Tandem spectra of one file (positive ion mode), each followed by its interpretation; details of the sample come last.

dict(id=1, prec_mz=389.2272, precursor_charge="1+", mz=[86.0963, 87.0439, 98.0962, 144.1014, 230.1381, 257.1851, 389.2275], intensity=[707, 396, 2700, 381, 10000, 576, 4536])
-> Likely formula C18H32N2O7 ([M+H]+, ion C18H33N2O7+). Retention 235 s.
Peak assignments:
86.0963 C5H12N+
98.0962 C6H12N+
230.1381 C11H20NO4+
257.1851 C13H25N2O3+
389.2275 C18H33N2O7+ (precursor)

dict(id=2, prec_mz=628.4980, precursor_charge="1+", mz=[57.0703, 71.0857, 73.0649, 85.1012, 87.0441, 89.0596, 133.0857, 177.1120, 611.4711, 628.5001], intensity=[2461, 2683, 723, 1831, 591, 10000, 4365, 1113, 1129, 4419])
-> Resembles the [M+NH4]+ spectrum of Polidocanol (CCCCCCCCCCCCOCCOCCOCCOCCOCCOCCOCCOCCOCCO, m/z 600.4681); the precursor differs by +C2H4. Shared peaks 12, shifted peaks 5. Ion C32H70NO10+, neutral C32H66O10. Suggests C2H4 more (chain two carbons longer, or two methyls). Retention 612 s.
Peak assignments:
57.0703 C4H9+
71.0857 C5H11+
73.0649 C4H9O+
85.1012 C6H13+
87.0441 C4H7O2+
89.0596 C4H9O2+
611.4711 C32H67O10+ loss of NH3
628.5001 C32H70NO10+ (precursor)

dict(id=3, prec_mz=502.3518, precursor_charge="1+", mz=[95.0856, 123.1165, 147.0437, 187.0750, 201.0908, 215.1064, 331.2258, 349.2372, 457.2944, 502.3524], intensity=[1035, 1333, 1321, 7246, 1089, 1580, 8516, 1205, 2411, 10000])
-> Tentative composition C30H48NO5+. Retention 556 s.
Peak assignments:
95.0856 C7H11+
123.1165 C9H15+
147.0437 C9H7O2+
187.0750 C12H11O2+
201.0908 C13H13O2+
215.1064 C14H15O2+
331.2258 C21H31O3+
349.2372 C21H33O4+
457.2944 C28H41O5+ loss of C2H7N
502.3524 C30H48NO5+ (precursor)

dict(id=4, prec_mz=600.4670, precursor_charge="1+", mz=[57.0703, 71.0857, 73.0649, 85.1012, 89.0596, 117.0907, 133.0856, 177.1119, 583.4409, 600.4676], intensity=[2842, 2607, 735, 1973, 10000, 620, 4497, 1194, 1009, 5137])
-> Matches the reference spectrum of Polidocanol. Formula C30H62O10, ion [M+NH4]+, structure CCCCCCCCCCCCOCCOCCOCCOCCOCCOCCOCCOCCOCCO. Branching and double-bond position are not determined by this spectrum. Retention 583 s.
Peak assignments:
57.0703 C4H9+
71.0857 C5H11+
73.0649 C4H9O+
85.1012 C6H13+
89.0596 C4H9O2+
117.0907 C6H13O2+
583.4409 C30H63O10+ loss of NH3
600.4676 C30H66NO10+ (precursor)

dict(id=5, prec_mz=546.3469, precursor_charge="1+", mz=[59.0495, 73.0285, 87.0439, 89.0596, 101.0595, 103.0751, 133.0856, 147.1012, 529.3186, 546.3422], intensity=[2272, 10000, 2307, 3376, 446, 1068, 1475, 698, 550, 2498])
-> Likely formula C24H48O12 ([M+NH4]+, ion C24H52NO12+). Retention 278 s.
Structure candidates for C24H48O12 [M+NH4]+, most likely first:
CCOC(=O)CCOCCOCCOCCOCCOCCOCCOCCOCCOCCOC, p=12%
other, p=88%
Peak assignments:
59.0495 C3H7O+
73.0285 C3H5O2+
87.0439 C4H7O2+
89.0596 C4H9O2+
101.0595 C5H9O2+
103.0751 C5H11O2+
147.1012 C7H15O3+
546.3422 C24H52NO12+ (precursor)

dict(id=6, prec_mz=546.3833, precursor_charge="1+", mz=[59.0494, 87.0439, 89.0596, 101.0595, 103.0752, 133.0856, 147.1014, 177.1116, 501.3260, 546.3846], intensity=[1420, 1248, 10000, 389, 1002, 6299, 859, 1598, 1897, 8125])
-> Likely formula C25H52O11 ([M+NH4]+, ion C25H56NO11+). Retention 242 s.
Structure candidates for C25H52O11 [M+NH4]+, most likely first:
CC(CO)OCC(C)OCC(C)OCC(C)OCC(C)OCCOCCOCCOCCOCCO (in silico), p=11%
CC(O)COC(C)COC(C)COC(C)COC(C)COCCOCCOCCOCCOCCO (in silico), p=5%
other, p=84%
Peak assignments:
59.0494 C3H7O+
87.0439 C4H7O2+
89.0596 C4H9O2+
103.0752 C5H11O2+
147.1014 C7H15O3+
501.3260 C23H49O11+ loss of C2H7N
546.3846 C25H56NO11+ (precursor)

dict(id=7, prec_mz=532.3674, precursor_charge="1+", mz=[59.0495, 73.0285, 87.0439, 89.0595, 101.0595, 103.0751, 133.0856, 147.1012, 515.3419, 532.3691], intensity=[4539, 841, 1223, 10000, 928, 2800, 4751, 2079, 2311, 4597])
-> Likely formula C24H50O11 ([M+NH4]+, ion C24H54NO11+). Retention 258 s.
Structure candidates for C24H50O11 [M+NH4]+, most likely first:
COCCOCCOCCOCCOCCOCCOCCOCCOCCOCCOC(C)C, p=11%
other, p=89%
Peak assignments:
59.0495 C3H7O+
73.0285 C3H5O2+
87.0439 C4H7O2+
89.0595 C4H9O2+
101.0595 C5H9O2+
103.0751 C5H11O2+
147.1012 C7H15O3+
515.3419 C24H51O11+ loss of NH3
532.3691 C24H54NO11+ (precursor)

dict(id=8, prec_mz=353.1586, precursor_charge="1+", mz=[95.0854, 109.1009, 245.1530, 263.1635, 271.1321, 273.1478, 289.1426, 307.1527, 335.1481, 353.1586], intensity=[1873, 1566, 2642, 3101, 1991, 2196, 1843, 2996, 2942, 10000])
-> Composition C18H25O7+; not identified further. Retention 330 s.
Peak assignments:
95.0854 C7H11+
109.1009 C8H13+
245.1530 C16H21O2+
263.1635 C16H23O3+ loss of C2H2O4
271.1321 C17H19O3+ loss of CH6O4
273.1478 C17H21O3+ loss of CH4O4
289.1426 C17H21O4+ loss of CH2O2 + H2O
307.1527 C17H23O5+ loss of CH2O2
335.1481 C18H23O6+ loss of H2O
353.1586 C18H25O7+ (precursor)

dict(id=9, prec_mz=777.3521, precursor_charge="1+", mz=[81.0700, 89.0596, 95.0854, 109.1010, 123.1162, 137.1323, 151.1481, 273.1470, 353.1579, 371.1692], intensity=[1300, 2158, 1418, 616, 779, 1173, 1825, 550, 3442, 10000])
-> Composition C36H57O18+; not identified further. Retention 332 s.
Peak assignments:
81.0700 C6H9+
89.0596 C4H9O2+
95.0854 C7H11+
109.1010 C8H13+
123.1162 C9H15+
137.1323 C10H17+
151.1481 C11H19+
371.1692 C18H27O8+

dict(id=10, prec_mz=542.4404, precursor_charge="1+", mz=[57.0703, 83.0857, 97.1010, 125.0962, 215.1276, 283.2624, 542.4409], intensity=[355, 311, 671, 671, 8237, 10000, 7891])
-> Tentative composition C31H60NO6+. Retention 605 s.
Peak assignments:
97.1010 C7H13+
125.0962 C8H13O+
215.1276 C11H19O4+
283.2624 C18H35O2+
542.4409 C31H60NO6+ (precursor)

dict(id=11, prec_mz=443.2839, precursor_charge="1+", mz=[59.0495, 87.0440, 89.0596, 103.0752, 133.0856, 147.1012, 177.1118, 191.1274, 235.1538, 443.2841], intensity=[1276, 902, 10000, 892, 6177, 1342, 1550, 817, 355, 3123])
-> Likely formula C20H42O10 ([M+H]+, ion C20H43O10+). Retention 207 s.
Peak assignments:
59.0495 C3H7O+
87.0440 C4H7O2+
89.0596 C4H9O2+
103.0752 C5H11O2+
147.1012 C7H15O3+
191.1274 C9H19O4+
443.2841 C20H43O10+ (precursor)

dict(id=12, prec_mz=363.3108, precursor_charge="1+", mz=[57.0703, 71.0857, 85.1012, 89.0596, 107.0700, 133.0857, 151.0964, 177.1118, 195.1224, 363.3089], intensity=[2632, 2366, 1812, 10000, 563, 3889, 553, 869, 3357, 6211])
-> Neutral formula C20H42O5 ([M+H]+); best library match 3,6,9,12-Tetraoxatetracosan-1-ol, SMILES CCCCCCCCCCCCOCCOCCOCCOCCO. The spectrum does not place double bonds or branches. Retention 589 s.
Peak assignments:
57.0703 C4H9+
71.0857 C5H11+
85.1012 C6H13+
107.0700 C4H11O3+
151.0964 C6H15O4+
195.1224 C8H19O5+
363.3089 C20H43O5+ (precursor)

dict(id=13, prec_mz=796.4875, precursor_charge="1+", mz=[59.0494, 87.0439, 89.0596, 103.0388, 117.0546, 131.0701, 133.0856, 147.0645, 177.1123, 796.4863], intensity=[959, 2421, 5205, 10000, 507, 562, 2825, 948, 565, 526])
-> Likely formula C35H70O18 ([M+NH4]+, ion C35H74NO18+). Retention 288 s.
Peak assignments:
59.0494 C3H7O+
87.0439 C4H7O2+
89.0596 C4H9O2+
103.0388 C4H7O3+
117.0546 C5H9O3+
131.0701 C6H11O3+
147.0645 C6H11O4+
796.4863 C35H74NO18+ (precursor)

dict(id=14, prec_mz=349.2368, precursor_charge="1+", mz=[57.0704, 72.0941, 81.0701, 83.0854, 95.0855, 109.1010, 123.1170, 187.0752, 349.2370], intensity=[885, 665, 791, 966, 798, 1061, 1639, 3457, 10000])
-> Composition C21H33O4+; not identified further. Retention 553 s.
Peak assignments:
57.0704 C4H9+
81.0701 C6H9+
83.0854 C6H11+
95.0855 C7H11+
109.1010 C8H13+
123.1170 C9H15+
187.0752 C12H11O2+
349.2370 C21H33O4+ (precursor)

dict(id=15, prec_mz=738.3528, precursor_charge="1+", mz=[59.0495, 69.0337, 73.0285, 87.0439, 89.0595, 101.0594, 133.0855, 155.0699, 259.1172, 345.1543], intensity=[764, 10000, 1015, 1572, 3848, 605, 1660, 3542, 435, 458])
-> Likely formula C33H52O17 ([M+NH4]+, ion C33H56NO17+). This ion alone may not settle the call. Retention 529 s.
Peak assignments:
59.0495 C3H7O+
69.0337 C4H5O+
73.0285 C3H5O2+
87.0439 C4H7O2+
89.0595 C4H9O2+
101.0594 C5H9O2+
155.0699 C8H11O3+
259.1172 C12H19O6+
345.1543 C16H25O8+

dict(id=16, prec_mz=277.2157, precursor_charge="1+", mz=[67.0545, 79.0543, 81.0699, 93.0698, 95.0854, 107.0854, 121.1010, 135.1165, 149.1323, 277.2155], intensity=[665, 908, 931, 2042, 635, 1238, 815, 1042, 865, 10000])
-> Composition C18H29O2+; not identified further. Retention 570 s.
Peak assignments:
67.0545 C5H7+
79.0543 C6H7+
81.0699 C6H9+
93.0698 C7H9+
95.0854 C7H11+
107.0854 C8H11+
121.1010 C9H13+
135.1165 C10H15+
149.1323 C11H17+
277.2155 C18H29O2+ (precursor)

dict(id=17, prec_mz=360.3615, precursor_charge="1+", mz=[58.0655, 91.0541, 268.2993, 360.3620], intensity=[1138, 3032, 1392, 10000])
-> Cetalkonium, CCCCCCCCCCCCCCCC[N+](C)(C)Cc1ccccc1 or a close isomer (C25H46N, [M]+). Retention 635 s.
Structure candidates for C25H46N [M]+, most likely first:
Cetalkonium, CCCCCCCCCCCCCCCC[N+](C)(C)Cc1ccccc1, p=97%
other, p=3%
Peak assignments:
58.0655 C3H8N+
91.0541 C7H7+
268.2993 C18H38N+ loss of C7H8
360.3620 C25H46N+ (precursor)

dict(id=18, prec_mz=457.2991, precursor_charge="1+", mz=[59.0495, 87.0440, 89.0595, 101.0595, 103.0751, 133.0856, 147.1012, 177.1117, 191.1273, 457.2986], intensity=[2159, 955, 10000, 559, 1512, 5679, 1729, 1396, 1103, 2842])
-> Composition C21H45O10+; not identified further. Likely class: Organooxygen compounds. Retention 229 s.
Peak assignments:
59.0495 C3H7O+
87.0440 C4H7O2+
89.0595 C4H9O2+
101.0595 C5H9O2+
103.0751 C5H11O2+
147.1012 C7H15O3+
191.1273 C9H19O4+
457.2986 C21H45O10+ (precursor)

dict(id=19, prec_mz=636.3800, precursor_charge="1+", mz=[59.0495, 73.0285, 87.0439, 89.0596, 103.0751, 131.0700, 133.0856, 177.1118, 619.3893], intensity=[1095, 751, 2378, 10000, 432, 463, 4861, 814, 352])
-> Likely formula C27H54O15 ([M+NH4]+, ion C27H58NO15+). Likely class: Carboxylic acids and derivatives. Retention 239 s.
Structure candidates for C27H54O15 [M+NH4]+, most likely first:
O=C(O)CCOCCOCCOCCOCCOCCOCCOCCOCCOCCOCCOCCOCCO, p=18%
COC(=O)COCCOCCOCCOCCOCCOCCOCCOCCOCCOCCOCCOCCO, p=13%
O=COCCOCCOCCOCCOCCOCCOCCOCCOCCOCCOCCOCCOCCO (in silico), p=5%
other, p=64%
Peak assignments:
59.0495 C3H7O+
73.0285 C3H5O2+
87.0439 C4H7O2+
89.0596 C4H9O2+
103.0751 C5H11O2+
131.0700 C6H11O3+

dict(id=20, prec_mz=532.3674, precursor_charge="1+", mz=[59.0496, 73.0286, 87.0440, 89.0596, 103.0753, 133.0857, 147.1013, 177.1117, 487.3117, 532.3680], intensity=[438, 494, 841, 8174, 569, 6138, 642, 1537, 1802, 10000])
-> Likely formula C24H50O11 ([M+NH4]+, ion C24H54NO11+). Retention 219 s.
Structure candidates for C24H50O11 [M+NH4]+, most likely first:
CC(CO)OCC(C)OCC(C)OCC(C)OCCOCCOCCOCCOCCOCCO (in silico), p=8%
CCCCOCCOCCOCCOCCOCCOCCOCCOCCOCCOCCO, p=8%
CCC(C)OCCOCCOCCOCCOCCOCCOCCOCCOCCOCCO, p=4%
other, p=80%
Peak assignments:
59.0496 C3H7O+
73.0286 C3H5O2+
87.0440 C4H7O2+
89.0596 C4H9O2+
103.0753 C5H11O2+
147.1013 C7H15O3+
487.3117 C22H47O11+ loss of C2H7N
532.3680 C24H54NO11+ (precursor)

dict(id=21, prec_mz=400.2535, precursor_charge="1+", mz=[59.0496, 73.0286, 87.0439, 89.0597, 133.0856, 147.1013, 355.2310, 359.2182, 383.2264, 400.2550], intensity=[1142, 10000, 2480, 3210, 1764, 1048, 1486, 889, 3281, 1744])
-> Likely formula C17H34O9 ([M+NH4]+, ion C17H38NO9+). Retention 220 s.
Peak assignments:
59.0496 C3H7O+
73.0286 C3H5O2+
87.0439 C4H7O2+
89.0597 C4H9O2+
147.1013 C7H15O3+
383.2264 C17H35O9+ loss of NH3
400.2550 C17H38NO9+ (precursor)

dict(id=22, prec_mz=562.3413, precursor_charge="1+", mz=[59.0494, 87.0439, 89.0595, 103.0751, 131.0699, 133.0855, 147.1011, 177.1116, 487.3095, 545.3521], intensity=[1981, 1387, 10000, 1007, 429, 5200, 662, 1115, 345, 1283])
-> Likely formula C24H48O13 ([M+NH4]+, ion C24H52NO13+). Retention 243 s.
Structure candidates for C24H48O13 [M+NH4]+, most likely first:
COC(=O)CCOCCOCCOCCOCCOCCOCCOCCOCCOCCOCCO, p=40%
O=C(O)CCCOCCOCCOCCOCCOCCOCCOCCOCCOCCOCCO (in silico), p=4%
other, p=56%
Peak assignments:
59.0494 C3H7O+
87.0439 C4H7O2+
89.0595 C4H9O2+
103.0751 C5H11O2+
131.0699 C6H11O3+
147.1011 C7H15O3+

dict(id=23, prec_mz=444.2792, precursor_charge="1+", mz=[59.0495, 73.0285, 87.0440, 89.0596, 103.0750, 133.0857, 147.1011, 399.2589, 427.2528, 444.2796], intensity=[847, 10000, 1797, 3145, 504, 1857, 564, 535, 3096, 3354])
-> Tentative composition C19H42NO10+. Retention 233 s.
Peak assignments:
59.0495 C3H7O+
73.0285 C3H5O2+
87.0440 C4H7O2+
89.0596 C4H9O2+
103.0750 C5H11O2+
147.1011 C7H15O3+
399.2589 C18H39O9+ loss of CH3NO
427.2528 C19H39O10+ loss of NH3
444.2796 C19H42NO10+ (precursor)

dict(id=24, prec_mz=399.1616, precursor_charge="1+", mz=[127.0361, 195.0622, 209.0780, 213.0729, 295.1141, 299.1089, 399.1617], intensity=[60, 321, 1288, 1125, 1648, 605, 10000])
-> Likely formula C17H28O9 ([M+Na]+, ion C17H28NaO9+). Retention 346 s.
Structure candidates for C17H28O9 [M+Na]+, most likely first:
COC(=O)CC(C)OC(=O)CC(C)OC(=O)CC(C)OC(=O)CC(C)O (in silico), p=20%
other, p=80%
Peak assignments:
195.0622 C8H12NaO4+
209.0780 C9H14NaO4+
213.0729 C8H14NaO5+
295.1141 C13H20NaO6+
299.1089 C12H20NaO7+
399.1617 C17H28NaO9+ (precursor)

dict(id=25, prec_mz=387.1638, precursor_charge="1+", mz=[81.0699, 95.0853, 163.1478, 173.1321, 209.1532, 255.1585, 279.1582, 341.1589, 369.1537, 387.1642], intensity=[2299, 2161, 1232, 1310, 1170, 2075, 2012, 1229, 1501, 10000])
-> Tentative composition C18H27O9+. Retention 340 s.
Peak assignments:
81.0699 C6H9+
95.0853 C7H11+
163.1478 C12H19+
173.1321 C13H17+
209.1532 C13H21O2+
255.1585 C14H23O4+
279.1582 C16H23O4+
341.1589 C17H25O7+ loss of CH2O2
369.1537 C18H25O8+ loss of H2O
387.1642 C18H27O9+ (precursor)

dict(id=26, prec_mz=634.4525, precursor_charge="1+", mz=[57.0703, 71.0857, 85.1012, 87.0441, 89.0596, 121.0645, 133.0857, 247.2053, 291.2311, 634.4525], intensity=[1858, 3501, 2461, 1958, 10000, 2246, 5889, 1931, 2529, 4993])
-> [M+NH4]+, C33H60O10, CCCCCCCCCc1ccc(OCCOCCOCCOCCOCCOCCOCCOCCOCCO)cc1, Nonoxynol-9 [level 2]. Retention 576 s.
Peak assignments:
57.0703 C4H9+ from *CCCC
71.0857 C5H11+ from *CCCCC
85.1012 C6H13+ from *CCCCCC
87.0441 C4H7O2+
89.0596 C4H9O2+ from *CCOCCO
121.0645 C8H9O+
247.2053 C17H27O+ from *CCOc1ccc(CCCCCCCCC)cc1
291.2311 C19H31O2+ from *CCOCCOc1ccc(CCCCCCCCC)cc1
634.4525 C33H64NO10+ (precursor)

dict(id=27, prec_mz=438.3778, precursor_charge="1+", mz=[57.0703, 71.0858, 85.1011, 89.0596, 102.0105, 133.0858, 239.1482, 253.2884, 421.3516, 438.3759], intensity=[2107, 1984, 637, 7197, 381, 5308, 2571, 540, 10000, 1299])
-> Likely formula C23H48O6 ([M+NH4]+, ion C23H52NO6+). Retention 604 s.
Structure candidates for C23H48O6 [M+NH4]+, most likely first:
2-[2-[2-[2-(2-tridecoxyethoxy)ethoxy]ethoxy]ethoxy]ethanol, CCCCCCCCCCCCCOCCOCCOCCOCCOCCO, p=30%
other, p=70%
Peak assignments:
57.0703 C4H9+
71.0858 C5H11+
85.1011 C6H13+
239.1482 C10H23O6+
421.3516 C23H49O6+ loss of NH3
438.3759 C23H52NO6+ (precursor)

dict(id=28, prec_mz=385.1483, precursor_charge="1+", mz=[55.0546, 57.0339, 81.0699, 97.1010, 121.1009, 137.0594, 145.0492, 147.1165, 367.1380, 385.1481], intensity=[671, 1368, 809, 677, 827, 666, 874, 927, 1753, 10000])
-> Tentative composition C18H25O9+. Retention 227 s.
Peak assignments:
55.0546 C4H7+
57.0339 C3H5O+
81.0699 C6H9+
97.1010 C7H13+
121.1009 C9H13+
137.0594 C8H9O2+
145.0492 C6H9O4+
147.1165 C11H15+
367.1380 C18H23O8+ loss of H2O
385.1481 C18H25O9+ (precursor)

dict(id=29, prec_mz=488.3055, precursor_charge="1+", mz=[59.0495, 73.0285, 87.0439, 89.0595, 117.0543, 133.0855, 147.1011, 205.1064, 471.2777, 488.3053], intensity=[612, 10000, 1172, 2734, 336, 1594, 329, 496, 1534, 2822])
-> Composition C21H46NO11+; not identified further. Retention 245 s.
Structure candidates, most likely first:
CCOC(=O)CCOCCOCCOCCOCCOCCOCCOCCOCCO as [M+NH4]+, p=27%
OCCOCCOCCOCCOCCOCCOCCOCCOCCOCC1CO1 as [M+NH4]+, p=7%
NCOCCOCCOCCOCCOCCOCCOCCOCCOCCOCCO as [M+H]+, p=3%
O=CCCOCCOCCOCCOCCOCCOCCOCCOCCOCCO as [M+NH4]+ (in silico), p=3%
other, p=60%
Peak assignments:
59.0495 C3H7O+
73.0285 C3H5O2+
87.0439 C4H7O2+
89.0595 C4H9O2+
205.1064 C9H17O5+
488.3053 C21H46NO11+ (precursor)

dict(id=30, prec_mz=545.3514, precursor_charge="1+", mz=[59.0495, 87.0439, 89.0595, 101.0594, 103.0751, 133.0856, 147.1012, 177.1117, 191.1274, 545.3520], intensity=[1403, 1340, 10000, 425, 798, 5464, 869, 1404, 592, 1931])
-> Composition C25H53O12+; not identified further. Likely class: Organooxygen compounds. Retention 249 s.
Peak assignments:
59.0495 C3H7O+
87.0439 C4H7O2+
89.0595 C4H9O2+
101.0594 C5H9O2+
103.0751 C5H11O2+
147.1012 C7H15O3+
191.1274 C9H19O4+
545.3520 C25H53O12+ (precursor)

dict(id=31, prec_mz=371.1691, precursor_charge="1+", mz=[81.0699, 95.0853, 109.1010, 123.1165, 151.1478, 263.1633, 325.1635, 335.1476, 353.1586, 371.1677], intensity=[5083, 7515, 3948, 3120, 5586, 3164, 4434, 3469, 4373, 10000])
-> Composition C18H27O8+; not identified further. Retention 329 s.
Peak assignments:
81.0699 C6H9+
95.0853 C7H11+
109.1010 C8H13+
123.1165 C9H15+
151.1478 C11H19+
263.1633 C16H23O3+
325.1635 C17H25O6+ loss of CH2O2
335.1476 C18H23O6+ loss of 2 H2O
353.1586 C18H25O7+ loss of H2O
371.1677 C18H27O8+ (precursor)

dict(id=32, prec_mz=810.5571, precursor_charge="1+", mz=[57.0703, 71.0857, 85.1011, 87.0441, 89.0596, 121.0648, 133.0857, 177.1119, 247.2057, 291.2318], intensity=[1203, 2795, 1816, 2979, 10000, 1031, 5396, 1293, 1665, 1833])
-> Likely formula C41H76O14 ([M+NH4]+, ion C41H80NO14+). Retention 572 s.
Structure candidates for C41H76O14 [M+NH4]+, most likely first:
CCCCCCCCCc1ccc(OCCOCCOCCOCCOCCOCCOCCOCCOCCOCCOCCOCCOCCO)cc1, p=46%
CCCCCCC(C)(C)c1ccc(OCCOCCOCCOCCOCCOCCOCCOCCOCCOCCOCCOCCOCCO)cc1, p=7%
CCC(C)CCC(CC)c1ccc(OCCOCCOCCOCCOCCOCCOCCOCCOCCOCCOCCOCCOCCO)cc1, p=5%
CCCCCC(C)(CC)c1ccc(OCCOCCOCCOCCOCCOCCOCCOCCOCCOCCOCCOCCOCCO)cc1, p=4%
other, p=38%
Peak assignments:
57.0703 C4H9+
71.0857 C5H11+
85.1011 C6H13+
87.0441 C4H7O2+
89.0596 C4H9O2+
121.0648 C8H9O+
247.2057 C17H27O+
291.2318 C19H31O2+

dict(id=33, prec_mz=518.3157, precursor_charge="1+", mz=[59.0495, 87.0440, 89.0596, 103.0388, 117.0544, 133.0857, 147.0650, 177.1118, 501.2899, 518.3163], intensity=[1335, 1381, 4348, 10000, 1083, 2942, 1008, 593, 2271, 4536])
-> Likely formula C22H44O12 ([M+NH4]+, ion C22H48NO12+). Retention 224 s.
Structure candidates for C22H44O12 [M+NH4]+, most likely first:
CCOC(=O)COCCOCCOCCOCCOCCOCCOCCOCCOCCO (in silico), p=20%
COC(=O)CCOCCOCCOCCOCCOCCOCCOCCOCCOCCO, p=3%
other, p=77%
Peak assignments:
59.0495 C3H7O+
87.0440 C4H7O2+
89.0596 C4H9O2+
103.0388 C4H7O3+
117.0544 C5H9O3+
147.0650 C6H11O4+
501.2899 C22H45O12+ loss of NH3
518.3163 C22H48NO12+ (precursor)

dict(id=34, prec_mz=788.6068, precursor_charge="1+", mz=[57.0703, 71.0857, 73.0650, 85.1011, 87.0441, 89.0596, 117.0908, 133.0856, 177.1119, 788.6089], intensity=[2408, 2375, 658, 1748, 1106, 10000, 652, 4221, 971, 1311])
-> Likely formula C40H82O13 ([M+NH4]+, ion C40H86NO13+). Retention 634 s.
Structure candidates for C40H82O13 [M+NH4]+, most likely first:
CCCCCCCCCCCCCCCCOCCOCCOCCOCCOCCOCCOCCOCCOCCOCCOCCOCCO, p=30%
other, p=70%
Peak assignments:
57.0703 C4H9+
71.0857 C5H11+
73.0650 C4H9O+
85.1011 C6H13+
87.0441 C4H7O2+
89.0596 C4H9O2+
117.0908 C6H13O2+
788.6089 C40H86NO13+ (precursor)

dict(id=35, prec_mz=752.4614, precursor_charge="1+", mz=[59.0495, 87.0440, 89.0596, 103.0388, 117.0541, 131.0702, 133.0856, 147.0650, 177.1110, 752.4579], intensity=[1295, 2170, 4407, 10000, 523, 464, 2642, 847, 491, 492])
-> Likely formula C33H66O17 ([M+NH4]+, ion C33H70NO17+). Likely class: Carboxylic acids and derivatives. Retention 282 s.
Peak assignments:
59.0495 C3H7O+
87.0440 C4H7O2+
89.0596 C4H9O2+
103.0388 C4H7O3+
117.0541 C5H9O3+
131.0702 C6H11O3+
147.0650 C6H11O4+
752.4579 C33H70NO17+ (precursor)

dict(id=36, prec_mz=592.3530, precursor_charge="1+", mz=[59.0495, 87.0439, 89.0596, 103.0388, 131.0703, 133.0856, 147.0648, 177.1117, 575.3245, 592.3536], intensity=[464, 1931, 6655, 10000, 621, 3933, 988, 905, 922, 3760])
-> Likely formula C25H50O14 ([M+NH4]+, ion C25H54NO14+). Likely class: Carboxylic acids and derivatives. Retention 222 s.
Structure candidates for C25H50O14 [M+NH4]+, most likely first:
COC(=O)COCCOCCOCCOCCOCCOCCOCCOCCOCCOCCOCCO, p=18%
other, p=82%
Peak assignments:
59.0495 C3H7O+
87.0439 C4H7O2+
89.0596 C4H9O2+
103.0388 C4H7O3+
131.0703 C6H11O3+
147.0648 C6H11O4+
592.3536 C25H54NO14+ (precursor)

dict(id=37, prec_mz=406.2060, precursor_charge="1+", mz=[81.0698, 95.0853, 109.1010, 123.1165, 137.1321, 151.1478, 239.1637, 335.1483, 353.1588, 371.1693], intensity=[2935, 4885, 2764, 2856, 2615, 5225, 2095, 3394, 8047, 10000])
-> Likely formula C18H28O9 ([M+NH4]+, ion C18H32NO9+). Retention 331 s.
Peak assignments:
81.0698 C6H9+
95.0853 C7H11+
109.1010 C8H13+
123.1165 C9H15+
137.1321 C10H17+
151.1478 C11H19+
239.1637 C14H23O3+
335.1483 C18H23O6+ loss of H9NO3
353.1588 C18H25O7+ loss of 2 H2O + NH3
371.1693 C18H27O8+ loss of H2O + NH3

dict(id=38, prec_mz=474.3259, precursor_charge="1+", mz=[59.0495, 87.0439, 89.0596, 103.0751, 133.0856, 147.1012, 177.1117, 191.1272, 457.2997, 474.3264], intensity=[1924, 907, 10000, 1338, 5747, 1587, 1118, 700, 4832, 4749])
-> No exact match. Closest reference: undecaethylene glycol, OCCOCCOCCOCCOCCOCCOCCOCCOCCOCCOCCO ([M+NH4]+ 520.3328), shifted by -46.0055 (-CH2O2). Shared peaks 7, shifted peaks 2. Likely C21H44O10, observed as [M+NH4]+. The link is tentative. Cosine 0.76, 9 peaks. Retention 231 s.
Peak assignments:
87.0439 C4H7O2+
89.0596 C4H9O2+
457.2997 C21H45O10+ loss of NH3
474.3264 C21H48NO10+ (precursor)

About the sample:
Organisms in the study include: Phaeomoniella chlamydospora, Phaeoacremonium aleophilum, Eutypa lata
Acquired on: Q Exactive
Material: fungal culture extract
Project: Fungal Siderophores
